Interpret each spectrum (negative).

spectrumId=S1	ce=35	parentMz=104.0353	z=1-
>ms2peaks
- 74.0244 100 [C2H4NO2- loss of CH2O]
- 104.0349 26 [C3H6NO3- (precursor)]
$$$$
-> Likely formula C3H7NO3 ([M-H]-, ion C3H6NO3-). (p = 0.98). Eluted at 497 s.
Chance of each structure for C3H7NO3 [M-H]-: SERINE, NC(CO)C(=O)O, p=0.41; 2,3-dihydroxypropanamide, NC(=O)C(O)CO, p=0.05; something else, p=0.54

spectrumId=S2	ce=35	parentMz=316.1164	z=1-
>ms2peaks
- 59.0135 55 [C2H3O2-]
- 61.9880 12
- 78.9588 41 [O3P-]
- 152.9956 11 [C3H6O5P-]
- 168.0426 29 [C4H11NO4P-]
- 171.0059 4 [C3H8O6P-]
- 214.9135 6
- 215.9131 19
- 216.9104 6
- 233.9239 19
- 234.9213 9
- 238.9502 6
- 242.0796 100 [C7H17NO6P- loss of C3H6O2]
- 255.9060 20
- 256.9036 8
- 256.9606 13
- 298.9168 6
$$$$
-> The ion is C10H23NO8P-. Class: Glycerophospholipids. (p = 0.99). Eluted at 488 s.

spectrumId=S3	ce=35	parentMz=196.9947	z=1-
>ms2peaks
- 59.0136 56 [C2H3O2-]
- 76.9699 17 [CHO2S-]
- 94.9803 6 [CH3O3S-]
- 119.0168 19 [C4H7O2S- loss of CH2O2S]
- 154.9472 29 [C2H3O4S2- loss of C3H6]
- 178.9835 100 [C5H7O3S2- loss of H2O]
- 196.9941 19 [C5H9O4S2- (precursor)]
$$$$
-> Formula C5H10O4S2 ([M-H]-), rings plus double bonds: 1. No structure assigned. Eluted at 898 s.

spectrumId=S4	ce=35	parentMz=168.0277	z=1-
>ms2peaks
- 78.9591 4
- 98.0247 5 [C4H4NO2- loss of CH3NaO2]
- 100.0401 95 [C4H6NO2- loss of CHNaO2]
- 140.0326 18 [C4H7NNaO3- loss of CO]
- 141.0203 6
- 142.0483 4
- 168.0275 100 [C5H7NNaO4- (precursor)]
$$$$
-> The ion is C5H7NNaO4-. Class: Carboxylic acids and derivatives. Another ion of the same compound would help confirm this. (p = 0.98). Eluted at 523 s.

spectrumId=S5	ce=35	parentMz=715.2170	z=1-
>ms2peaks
- 129.0192 6 [C5H5O4-]
- 357.1034 100 [C12H21O12-]
$$$$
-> The ion is C24H43O24-. (p = 0.92). Eluted at 544 s.

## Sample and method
Source: Homo sapiens
Instrument: Thermo Orbitrap Fusion Lumos Tribrid
Study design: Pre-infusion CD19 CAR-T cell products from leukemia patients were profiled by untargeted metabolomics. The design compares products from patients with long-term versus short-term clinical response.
Clinical group: leukemia
Material: pre-infusion CD19 CAR-T cells
Method: HILIC negative mode
Sample: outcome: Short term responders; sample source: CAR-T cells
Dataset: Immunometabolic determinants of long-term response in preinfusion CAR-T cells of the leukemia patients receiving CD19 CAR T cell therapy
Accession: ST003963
